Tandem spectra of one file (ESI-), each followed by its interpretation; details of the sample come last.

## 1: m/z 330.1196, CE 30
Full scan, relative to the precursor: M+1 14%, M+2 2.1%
59.0124; 5% C2H3O2-
71.0123; 4% C3H3O2-
87.0076; 16% C3H3O3-
122.0598; 12% C7H8NO-
136.0758; 16% C8H10NO- (C6H10O7 lost)
150.0551; 100% C8H8NO2- (C6H12O6 lost)
152.0704; 11% C8H10NO2- (C6H10O6 lost)
175.0628; 5%
176.0709; 12% C10H10NO2- (C4H10O6 lost)
194.0815; 7% C10H12NO3- (C4H8O5 lost)
204.0663; 5% C11H10NO3- (C3H10O5 lost)
222.0762; 5% C11H12NO4- (C3H8O4 lost)
252.0872; 4% C12H14NO5- (C2H6O3 lost)
312.1090; 65%
330.1198; 41% precursor
Annotation: Likely formula C14H21NO8 ([M-H]-, ion C14H20NO8-). Likely class: Pyridines and derivatives. Retention 7.1 min.
Chance of each structure for C14H21NO8 [M-H]-: Pyridoxine + O-Hex, Cc1ncc(COC2OC(CO)C(O)C(O)C2O)c(CO)c1O (26%) | Cc1ncc(COC2(CO)OC(CO)C(O)C2O)c(CO)c1O (12%) | Cc1ncc(COCC2OC(O)C(O)C(O)C2O)c(CO)c1O (7%) | none of these (55%)

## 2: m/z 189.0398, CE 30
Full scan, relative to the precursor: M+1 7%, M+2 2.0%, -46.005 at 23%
99.0076; 21% C4H3O3- (C3H6O3 lost)
129.0183; 100% C5H5O4- (C2H4O2 lost)
174.0160; 25%
189.0400; 32% precursor
Annotation: Ion formula C7H9O6-; adduct and structure open. Retention 7.1 min.

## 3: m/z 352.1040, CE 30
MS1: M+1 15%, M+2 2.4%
102.0548; 13% C4H8NO2-
128.0343; 33% C5H6NO3-
146.0450; 100% C5H8NO4-
164.0472; 19%
179.0706; 20% C10H11O3- (C6H7NO5 lost)
205.0506; 14%
223.0610; 11%
334.0934; 6%
352.1048; 22%
Annotation: Likely formula C16H19NO8 ([M-H]-, ion C16H18NO8-). Likely class: Carboxylic acids and derivatives. Retention 7.1 min.
Chance of each structure for C16H19NO8 [M-H]-: COc1cc(C=CC(=O)NC(CCC(=O)O)C(=O)O)cc(OC)c1O (in silico) (19%) | none of these (81%)

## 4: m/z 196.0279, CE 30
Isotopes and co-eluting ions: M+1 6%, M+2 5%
79.9561; 6%
80.9639; 4% HO3S- (C5H9NO2 lost)
88.0392; 5% C3H6NO2- (C2H4O3S lost)
106.9797; 27% C2H3O3S- (C3H7NO2 lost)
150.0224; 1% C4H8NO3S- (CH2O2 lost)
196.0280; 100% precursor
Annotation: Best ion formula, uncertain: C5H10NO5S-. Retention 7.1 min.

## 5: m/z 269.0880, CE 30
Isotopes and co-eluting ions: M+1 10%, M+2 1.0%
59.0125; 6% C2H3O2-
89.0233; 100% C3H5O3- (C6H12O6 lost)
145.8930; 6%
161.0451; 6% C6H9O5- (C3H8O4 lost)
173.0529; 5%
223.0816; 12% C8H15O7- (CH2O2 lost)
Annotation: Ion formula C9H17O9-; adduct and structure open. Retention 7.2 min.

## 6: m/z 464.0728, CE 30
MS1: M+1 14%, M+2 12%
74.9897; 20% C2H3OS-
79.9561; 12%
95.9510; 38%
96.9588; 100% HO4S- hydrogen sulfate
206.0490; 5%
400.0746; 29%
464.0728; 68% precursor
Annotation: Neutral formula C14H27NO10S3 ([M-H]-); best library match (Methylsulfinyl)hexyl glucosinolate, SMILES C[S+]([O-])CCCCCCC(=NOS(=O)(=O)O)SC1OC(CO)C(O)C(O)C1O. (Organic oxygen compounds > Organooxygen compounds). Retention 7.2 min.

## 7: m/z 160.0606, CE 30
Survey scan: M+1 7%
70.0285; 15% C3H4NO- (C3H6O3 lost)
72.0442; 8% C3H6NO- (C3H4O3 lost)
74.0235; 100% C2H4NO2- glycinate
98.0236; 26% C4H4NO2- (C2H6O2 lost)
116.0342; 27% C4H6NO3- (C2H4O lost)
160.0607; 11% precursor
Annotation: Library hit: CC(O)=NC(C(=O)O)C(C)O; C6H11NO4; [M-H]-. Stereochemistry is not determined. Retention 7.3 min.

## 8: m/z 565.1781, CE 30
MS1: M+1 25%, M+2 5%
164.0470; 8%
179.0707; 7%
208.0374; 19%
223.0609; 100% C11H11O5-
385.1144; 15%
Annotation: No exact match. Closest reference: Sibiricose A6, COc1cc(C=CC(=O)OC2C(O)C(CO)OC2(CO)OC2OC(CO)C(O)C(O)C2O)cc(OC)c1O ([M-H]- 547.1668), shifted by +18.0106 (+H2O). Ion formula C23H33O16-. The scaffold is a hypothesis. Retention 7.4 min.

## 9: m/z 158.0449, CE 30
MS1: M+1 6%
86.0599; 69% C4H8NO- (C2O3 lost)
112.0392; 100% C5H6NO2- (CH2O2 lost)
114.0549; 29% C5H8NO2- (CO2 lost)
158.0450; 38% precursor
Annotation: Ion formula C6H8NO4-; adduct and structure open. Retention 7.4 min.

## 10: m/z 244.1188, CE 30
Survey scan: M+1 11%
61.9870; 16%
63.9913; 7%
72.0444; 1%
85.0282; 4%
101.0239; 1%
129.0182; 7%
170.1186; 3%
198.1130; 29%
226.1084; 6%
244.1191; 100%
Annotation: Not annotated. Retention 7.4 min.

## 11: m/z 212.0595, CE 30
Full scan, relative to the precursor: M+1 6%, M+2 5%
53.0135; 1%
53.0168; 1%
79.9561; 5%
80.9639; 1% HO3S- (C6H13NO2 lost)
106.9797; 2% C2H3O3S- (C4H11NO2 lost)
138.0222; 1% C3H8NO3S- (C3H6O2 lost)
150.0220; 1% C4H8NO3S- (C2H6O2 lost)
164.0380; 2% C5H10NO3S- (CH4O2 lost)
168.0328; 9% C4H10NO4S- (C2H4O lost)
182.0485; 3% C5H12NO4S- (CH2O lost)
212.0592; 100% precursor
Annotation: Likely formula C6H15NO5S ([M-H]-, ion C6H14NO5S-). Likely class: Organic sulfonic acids and derivatives. Retention 7.5 min.
Chance of each structure for C6H15NO5S [M-H]-: O=S(=O)(O)CCN(CCO)CCO (45%) | CC[N+]([O-])(CCO)CCS(=O)(=O)O (in silico) (7%) | none of these (48%)

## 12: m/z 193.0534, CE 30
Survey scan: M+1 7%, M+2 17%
83.0489; 6% C5H7O- (C2H6O3S lost)
111.0440; 4% C6H7O2- (CH6O2S lost)
129.0546; 100% C6H9O3- (CH4OS lost)
161.0268; 5% C6H9O3S- (CH4O lost)
178.0298; 29%
193.0534; 73% precursor
Annotation: Ion formula C7H13O4S-; adduct and structure open. Retention 7.5 min.

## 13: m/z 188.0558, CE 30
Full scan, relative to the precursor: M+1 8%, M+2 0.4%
83.0126; 6% C4H3O2- (C3H7NO3 lost)
98.0235; 48% C4H4NO2- (C3H6O3 lost)
114.0549; 47% C5H8NO2- (C2H2O3 lost)
116.0706; 16% C5H10NO2- (C2O3 lost)
124.0392; 6% C6H6NO2- (CH2O2 + H2O lost)
126.0550; 12% C6H8NO2- (CH2O3 lost)
142.0500; 100% C6H8NO3- (CH2O2 lost)
144.0656; 52% C6H10NO3- (CO2 lost)
188.0558; 76% precursor
Annotation: Ion formula C7H10NO5-; adduct and structure open. Retention 7.5 min.

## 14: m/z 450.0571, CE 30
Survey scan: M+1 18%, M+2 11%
74.9897; 24% C2H3OS-
79.9561; 17%
95.9511; 41%
96.9589; 100% HO4S- hydrogen sulfate
192.0330; 15% C6H10NO4S-
386.0588; 22%
450.0570; 28% precursor
Annotation: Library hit: (Methylsulfinyl)pentyl glucosinolate; C13H25NO10S3; [M-H]-; N(OS(=O)(=O)O)=C(CCCCCS(C)=O)SC1OC(CO)C(O)C(O)C1O. Class: Organic oxygen compounds / Organooxygen compounds. Retention 7.5 min.

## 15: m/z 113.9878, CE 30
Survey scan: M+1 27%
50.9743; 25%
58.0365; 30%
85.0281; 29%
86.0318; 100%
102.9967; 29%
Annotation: Not annotated. Retention 7.6 min.

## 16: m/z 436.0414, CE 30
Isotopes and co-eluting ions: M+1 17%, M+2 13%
74.9897; 24% C2H3OS-
79.9561; 9%
95.9511; 42%
96.9589; 100% HO4S- hydrogen sulfate
178.0173; 26% C5H8NO4S-
259.0128; 5% C7H15O4S3- (C5H7NO6 lost)
372.0432; 29%
436.0415; 61% precursor
Annotation: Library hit: Glucoraphanin; C12H23NO10S3; [M-H]-; CS(=O)CCCCC(=NOS(=O)(=O)O)SC1OC(CO)C(O)C(O)C1O. (Organooxygen compounds). Retention 7.6 min.

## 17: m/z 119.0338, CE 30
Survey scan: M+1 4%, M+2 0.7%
55.0176; 9% C3H3O- (CH2O2 + H2O lost)
59.0125; 100% C2H3O2- (C2H4O2 lost)
71.0126; 49% C3H3O2- (CH4O2 lost)
119.0337; 20% precursor
Annotation: Ion formula C4H7O4-; adduct and structure open. Retention 7.6 min.

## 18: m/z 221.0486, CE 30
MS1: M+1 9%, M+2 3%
74.9897; 5% C2H3OS- (C6H10O4 lost)
87.0076; 5% C3H3O3- (C5H10O2S lost)
115.0212; 11% C5H7OS- (C3H6O4 lost)
133.0318; 100% C5H9O2S- (C3H4O3 lost)
136.9903; 4% C3H5O4S- (C5H8O lost)
221.0486; 38% precursor
Annotation: Best ion formula, uncertain: C8H13O5S-. Retention 7.7 min.

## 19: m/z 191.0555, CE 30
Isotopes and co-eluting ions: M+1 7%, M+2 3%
55.0176; 4% C3H3O- (C4H8O5 lost)
57.0332; 18% C3H5O- (C4H6O5 lost)
71.0126; 10% C3H3O2- (C4H8O4 lost)
72.9918; 42% C2HO3- (C5H10O3 lost)
73.0282; 10% C3H5O2- (C4H6O4 lost)
85.0283; 69% C4H5O2- (C3H6O4 lost)
87.0075; 6% C3H3O3- (C4H8O3 lost)
93.0334; 9% C6H5O- (CH6O5 lost)
99.0076; 100% C4H3O3- (C3H8O3 lost)
99.0440; 5% C5H7O2- (C2H4O4 lost)
111.0440; 41% C6H7O2- (CH4O4 lost)
117.0182; 33% C4H5O4- (C3H6O2 lost)
129.0182; 45% C5H5O4- (C2H6O2 lost)
147.0290; 8% C5H7O5- (C2H4O lost)
173.0448; 27% C7H9O5- (H2O lost)
191.0556; 16% precursor
Annotation: Ion formula C7H11O6-; adduct and structure open. Retention 7.7 min.

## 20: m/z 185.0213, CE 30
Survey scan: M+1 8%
78.9578; 30% O3P- (C4H10O3 lost)
110.9841; 100% CH4O4P- (C3H6O2 lost)
152.9949; 8% C3H6O5P- (CH4O lost)
185.0215; 49% precursor
Annotation: Ion formula C4H10O6P-; adduct and structure open. Likely class: Organic phosphoric acids and derivatives. Retention 7.7 min.

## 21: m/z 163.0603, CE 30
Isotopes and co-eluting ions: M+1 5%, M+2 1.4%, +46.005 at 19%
73.0283; 6% C3H5O2- (C3H6O3 lost)
87.0439; 12% C4H7O2- (C2H4O3 lost)
99.0076; 7% C4H3O3- (C2H8O2 lost)
101.0232; 13% C4H5O3- (C2H6O2 lost)
119.0339; 93% C4H7O4- (C2H4O lost)
145.0497; 4% C6H9O4- (H2O lost)
163.0604; 100% precursor
Annotation: Best ion formula, uncertain: C6H11O5-. Retention 7.7 min.

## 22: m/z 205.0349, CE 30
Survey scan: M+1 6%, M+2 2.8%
59.0125; 100% C2H3O2- (C5H6O5 lost)
103.0024; 14% C3H3O4- (C4H6O3 lost)
119.0339; 25% C4H7O4- (C3H2O3 lost)
Annotation: Likely formula C7H10O7 ([M-H]-, ion C7H9O7-). Retention 7.8 min.

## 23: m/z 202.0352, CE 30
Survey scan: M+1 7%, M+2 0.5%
114.0185; 33% C4H4NO3- (C3H4O3 lost)
142.0135; 100% C5H4NO4- (C2H4O2 lost)
202.0352; 55% precursor
Annotation: Best ion formula, uncertain: C7H8NO6-. Retention 7.8 min.

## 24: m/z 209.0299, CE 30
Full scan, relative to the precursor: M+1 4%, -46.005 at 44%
72.9918; 100% C2HO3- (C4H8O5 lost)
91.0026; 15% C2H3O4- (C4H6O4 lost)
137.0229; 5%
Annotation: Ion formula C6H9O8-; adduct and structure open. Retention 7.8 min.

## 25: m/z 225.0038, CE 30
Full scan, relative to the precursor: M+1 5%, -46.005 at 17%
137.0234; 100% C7H5O3- (C2O4 lost)
153.0184; 34% C7H5O4- (C2O3 lost)
181.0136; 31% C8H5O5- (CO2 lost)
225.0009; 14% precursor
Annotation: Ion formula C9H5O7-; adduct and structure open. Retention 7.8 min.

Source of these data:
Organism: Arabidopsis thaliana
Instrument: Thermo Q Exactive HF hybrid Orbitrap
Method: HILIC amide, negative mode
Material: plant tissue
Dataset: Arabidopsis Nit1 knockout metabolomics
